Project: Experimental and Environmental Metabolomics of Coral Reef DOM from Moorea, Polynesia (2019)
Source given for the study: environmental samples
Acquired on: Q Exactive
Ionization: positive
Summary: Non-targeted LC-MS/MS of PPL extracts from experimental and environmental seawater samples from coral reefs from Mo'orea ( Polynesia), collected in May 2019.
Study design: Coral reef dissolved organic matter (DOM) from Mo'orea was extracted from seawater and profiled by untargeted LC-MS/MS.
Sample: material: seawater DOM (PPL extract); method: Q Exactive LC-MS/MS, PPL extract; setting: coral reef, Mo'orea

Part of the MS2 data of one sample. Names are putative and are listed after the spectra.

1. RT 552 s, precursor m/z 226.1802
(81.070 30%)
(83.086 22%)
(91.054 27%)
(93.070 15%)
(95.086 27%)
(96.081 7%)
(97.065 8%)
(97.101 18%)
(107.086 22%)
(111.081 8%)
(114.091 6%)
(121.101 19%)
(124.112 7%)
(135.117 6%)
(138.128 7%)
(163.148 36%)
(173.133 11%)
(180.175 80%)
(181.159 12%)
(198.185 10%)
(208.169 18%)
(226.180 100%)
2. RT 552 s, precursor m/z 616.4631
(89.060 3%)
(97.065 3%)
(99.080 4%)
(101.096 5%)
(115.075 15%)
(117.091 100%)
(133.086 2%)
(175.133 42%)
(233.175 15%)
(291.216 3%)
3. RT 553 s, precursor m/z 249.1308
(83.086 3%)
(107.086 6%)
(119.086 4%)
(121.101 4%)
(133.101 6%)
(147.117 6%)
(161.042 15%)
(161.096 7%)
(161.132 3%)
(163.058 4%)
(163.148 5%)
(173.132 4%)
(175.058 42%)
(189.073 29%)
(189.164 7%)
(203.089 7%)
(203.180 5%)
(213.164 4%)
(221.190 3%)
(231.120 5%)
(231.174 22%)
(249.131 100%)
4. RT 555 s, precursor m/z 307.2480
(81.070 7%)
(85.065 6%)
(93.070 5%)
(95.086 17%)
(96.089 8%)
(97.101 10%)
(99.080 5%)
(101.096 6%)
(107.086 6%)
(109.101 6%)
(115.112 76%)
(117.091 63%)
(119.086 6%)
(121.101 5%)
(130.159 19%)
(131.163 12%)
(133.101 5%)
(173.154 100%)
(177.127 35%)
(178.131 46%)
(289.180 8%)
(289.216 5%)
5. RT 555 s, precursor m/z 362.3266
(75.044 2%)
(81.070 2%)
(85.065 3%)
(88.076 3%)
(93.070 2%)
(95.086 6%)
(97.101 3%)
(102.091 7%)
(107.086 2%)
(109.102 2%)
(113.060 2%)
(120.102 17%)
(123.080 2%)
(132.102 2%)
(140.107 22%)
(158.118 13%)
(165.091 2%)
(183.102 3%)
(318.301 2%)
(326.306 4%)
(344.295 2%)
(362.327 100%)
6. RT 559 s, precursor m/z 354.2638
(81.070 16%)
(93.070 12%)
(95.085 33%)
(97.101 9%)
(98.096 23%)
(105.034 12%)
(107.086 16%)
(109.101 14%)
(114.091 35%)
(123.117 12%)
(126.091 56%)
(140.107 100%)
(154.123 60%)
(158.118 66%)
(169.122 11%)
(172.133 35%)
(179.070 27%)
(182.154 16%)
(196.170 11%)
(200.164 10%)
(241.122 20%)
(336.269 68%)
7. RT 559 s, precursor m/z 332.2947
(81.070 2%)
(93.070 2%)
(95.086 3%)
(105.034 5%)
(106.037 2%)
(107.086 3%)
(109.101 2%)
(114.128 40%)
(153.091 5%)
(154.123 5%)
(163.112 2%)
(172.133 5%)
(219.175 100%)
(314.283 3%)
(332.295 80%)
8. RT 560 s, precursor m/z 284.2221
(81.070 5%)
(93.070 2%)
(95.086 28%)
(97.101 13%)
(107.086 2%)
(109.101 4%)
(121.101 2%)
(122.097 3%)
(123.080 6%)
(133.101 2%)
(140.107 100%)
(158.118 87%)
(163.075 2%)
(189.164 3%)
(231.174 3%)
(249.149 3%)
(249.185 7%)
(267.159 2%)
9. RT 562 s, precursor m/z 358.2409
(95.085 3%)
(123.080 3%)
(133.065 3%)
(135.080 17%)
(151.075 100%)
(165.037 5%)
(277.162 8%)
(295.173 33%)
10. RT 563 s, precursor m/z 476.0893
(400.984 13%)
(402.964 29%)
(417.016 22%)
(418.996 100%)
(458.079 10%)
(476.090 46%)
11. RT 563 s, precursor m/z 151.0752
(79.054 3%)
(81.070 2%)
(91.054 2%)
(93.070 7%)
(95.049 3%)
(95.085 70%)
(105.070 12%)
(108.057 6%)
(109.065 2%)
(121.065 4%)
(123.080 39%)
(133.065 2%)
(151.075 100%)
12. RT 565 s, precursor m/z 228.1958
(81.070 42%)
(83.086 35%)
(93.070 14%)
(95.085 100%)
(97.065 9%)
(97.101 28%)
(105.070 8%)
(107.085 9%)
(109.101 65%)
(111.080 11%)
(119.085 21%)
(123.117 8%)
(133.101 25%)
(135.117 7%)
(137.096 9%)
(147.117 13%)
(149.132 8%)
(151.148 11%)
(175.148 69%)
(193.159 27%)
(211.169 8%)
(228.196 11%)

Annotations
1 (226.1802): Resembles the [M+H-H2O]+ spectrum of Brassylic acid (O=C(O)CCCCCCCCCCCC(=O)O, m/z 227.1642); the precursor differs by +HN -O. Ion formula C13H24NO2+. Reads as O replaced by NH (such as acid to amide). The scaffold is a hypothesis.
Fragment ions: 226.180 = C13H24NO2+ (precursor) | 208.169 = C13H22NO+ (loss of H2O) | 181.159 = C12H21O+ (loss of CH3NO) | 180.175 = C12H22N+ (loss of CH2O2) | 173.133 = C13H17+ (loss of 2 H2O + NH3) | 163.148 = C12H19+ (loss of CH5NO2) | 138.128 = C9H16N+ (loss of C4H8O2) | 135.117 = C10H15+ (loss of C3H9NO2) | 124.112 = C8H14N+ | 121.101 = C9H13+ | 114.091 = C6H12NO+ | 111.081 = C7H11O+ | 107.086 = C8H11+ | 97.101 = C7H13+ | 97.065 = C6H9O+ | 96.081 = C6H10N+ | 95.086 = C7H11+ | 93.070 = C7H9+ | 91.054 = C7H7+ | 83.086 = C6H11+ | 81.070 = C6H9+
2 (616.4631): PPG (10), CC(O)COC(C)COC(C)COC(C)COC(C)COC(C)COC(C)COC(C)COC(C)COC(C)CO or a close isomer (C30H62O11, [M+NH4]+). Likely class: Organooxygen compounds.
Possible structures for C30H62O11 [M+NH4]+ (probability): PPG (10), CC(O)COC(C)COC(C)COC(C)COC(C)COC(C)COC(C)COC(C)COC(C)COC(C)CO: 0.48 | CC(O)COC(C)COC(C)COC(C)COC(C)COCC(C)OCC(C)OCC(C)OCC(C)OCC(C)O: 0.10 | not listed: 0.42
Fragment ions: 233.175 = C12H25O4+ | 175.133 = C9H19O3+ | 117.091 = C6H13O2+ | 115.075 = C6H11O2+ | 101.096 = C6H13O+ | 99.080 = C6H11O+
3 (249.1308): Ion formula C15H21OS+; adduct and structure open.
Fragment ions: 249.131 = C15H21OS+ (precursor) | 231.120 = C15H19S+ (loss of H2O) | 203.089 = C13H15S+ (loss of C2H6O) | 189.164 = C14H21+ (loss of COS) | 189.073 = C12H13S+ (loss of C3H8O) | 175.058 = C11H11S+ (loss of C4H10O) | 173.132 = C13H17+ (loss of C2H4OS) | 163.148 = C12H19+ (loss of C3H2OS) | 163.058 = C10H11S+ (loss of C5H10O) | 161.132 = C12H17+ (loss of C3H4OS) | 161.096 = C11H13O+ (loss of C4H8S) | 161.042 = C10H9S+ (loss of C5H12O) | 147.117 = C11H15+ | 133.101 = C10H13+ | 121.101 = C9H13+ | 119.086 = C9H11+ | 107.086 = C8H11+ | 83.086 = C6H11+
4 (307.2480): Ion C16H35O5+, likely [M+H]+ of C16H34O5; structure open.
Possible structures for C16H34O5 [M+H]+ (probability): CCCCOCC(C)OCC(C)OCC(C)OCC(C)O: 0.10 | 2-[2-[2-(2-butoxypropoxy)propoxy]propoxy]propan-1-ol, CCCCOC(C)COC(C)COC(C)COC(C)CO: 0.04 | not listed: 0.86
Fragment ions: 173.154 = C10H21O2+ | 133.101 = C10H13+ | 121.101 = C9H13+ | 119.086 = C9H11+ | 117.091 = C6H13O2+ | 115.112 = C7H15O+ | 109.101 = C8H13+ | 107.086 = C8H11+ | 101.096 = C6H13O+ | 99.080 = C6H11O+ | 97.101 = C7H13+ | 95.086 = C7H11+ | 93.070 = C7H9+ | 85.065 = C5H9O+ | 81.070 = C6H9+
5 (362.3266): Ion C20H44NO4+, likely [M]+ of C20H44NO4; structure open.
Fragment ions: 362.327 = C20H44NO4+ (precursor) | 326.306 = C20H40NO2+ (loss of 2 H2O) | 318.301 = C18H40NO3+ (loss of C2H4O) | 158.118 = C8H16NO2+ | 140.107 = C8H14NO+ | 132.102 = C6H14NO2+ | 123.080 = C8H11O+ | 120.102 = C5H14NO2+ | 113.060 = C6H9O2+ | 109.102 = C8H13+ | 107.086 = C8H11+ | 102.091 = C5H12NO+ | 97.101 = C7H13+ | 95.086 = C7H11+ | 93.070 = C7H9+ | 88.076 = C4H10NO+ | 85.065 = C5H9O+ | 81.070 = C6H9+ | 75.044 = C3H7O2+
6 (354.2638): Ion formula C20H36NO4+; adduct and structure open.
Fragment ions: 200.164 = C11H22NO2+ | 196.170 = C12H22NO+ | 182.154 = C11H20NO+ | 179.070 = C10H11O3+ | 172.133 = C9H18NO2+ | 169.122 = C10H17O2+ | 158.118 = C8H16NO2+ | 154.123 = C9H16NO+ | 123.117 = C9H15+ | 109.101 = C8H13+ | 107.086 = C8H11+ | 105.034 = C7H5O+ | 97.101 = C7H13+ | 95.085 = C7H11+ | 93.070 = C7H9+ | 81.070 = C6H9+
7 (332.2947): Ion formula C22H38NO+; adduct and structure open.
Fragment ions: 332.295 = C22H38NO+ (precursor) | 219.175 = C15H23O+ | 154.123 = C9H16NO+ | 114.128 = C7H16N+ | 105.034 = C7H5O+
8 (284.2221): Ion formula C16H30NO3+; adduct and structure open.
Fragment ions: 249.185 = C16H25O2+ (loss of H2O + NH3) | 158.118 = C8H16NO2+ | 140.107 = C8H14NO+ | 123.080 = C8H11O+ | 109.101 = C8H13+ | 97.101 = C7H13+ | 95.086 = C7H11+ | 81.070 = C6H9+
9 (358.2409): Ion C19H36NO3S+; neutral C19H35NO3S, RDBE 3; structure open.
Fragment ions: 295.173 = C17H27O2S+ (loss of C2H9NO) | 277.162 = C17H25OS+ (loss of C2H11NO2) | 165.037 = C9H9OS+ | 151.075 = C9H11O2+ | 135.080 = C9H11O+
10 (476.0893): No annotation.
11 (151.0752): Ion formula C9H11O2+; adduct and structure open.
Fragment ions: 151.075 = C9H11O2+ (precursor) | 123.080 = C8H11O+ (loss of CO) | 121.065 = C8H9O+ (loss of CH2O) | 105.070 = C8H9+ (loss of CH2O2) | 95.085 = C7H11+ (loss of C2O2) | 95.049 = C6H7O+ (loss of C3H4O) | 93.070 = C7H9+ (loss of C2H2O2) | 79.054 = C6H7+ (loss of C3H4O2)
12 (228.1958): Ion formula C13H26NO2+; adduct and structure open. Likely class: Fatty Acyls.
Fragment ions: 228.196 = C13H26NO2+ (precursor) | 211.169 = C13H23O2+ (loss of NH3) | 193.159 = C13H21O+ (loss of H2O + NH3) | 175.148 = C13H19+ (loss of 2 H2O + NH3) | 151.148 = C11H19+ (loss of C2H7NO2) | 149.132 = C11H17+ (loss of C2H9NO2) | 147.117 = C11H15+ (loss of C2H11NO2) | 135.117 = C10H15+ (loss of C3H11NO2) | 133.101 = C10H13+ (loss of C3H13NO2) | 123.117 = C9H15+ | 119.085 = C9H11+ | 111.080 = C7H11O+ | 109.101 = C8H13+ | 107.085 = C8H11+ | 105.070 = C8H9+ | 97.101 = C7H13+ | 97.065 = C6H9O+ | 95.085 = C7H11+ | 93.070 = C7H9+ | 83.086 = C6H11+ | 81.070 = C6H9+
